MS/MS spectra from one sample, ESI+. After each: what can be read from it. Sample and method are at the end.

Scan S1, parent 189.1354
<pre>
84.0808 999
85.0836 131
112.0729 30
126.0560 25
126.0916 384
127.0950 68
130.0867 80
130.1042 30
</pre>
Assigned ions: 130.0867 C6H12NO2+, 84.0808 C5H10N+. Ion formula C7H17N4O2+; adduct and structure open. Class: Carboxylic acids and derivatives. (p = 0.97). Elutes at 1.2 min.

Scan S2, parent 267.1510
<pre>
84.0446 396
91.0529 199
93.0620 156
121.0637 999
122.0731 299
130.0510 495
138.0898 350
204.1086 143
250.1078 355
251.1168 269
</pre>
Main product ions: 121.0637 C8H9O+, 84.0446 C4H6NO+. Tentative composition C17H19N2O+. (p = 0.59). Elutes at 6.4 min.
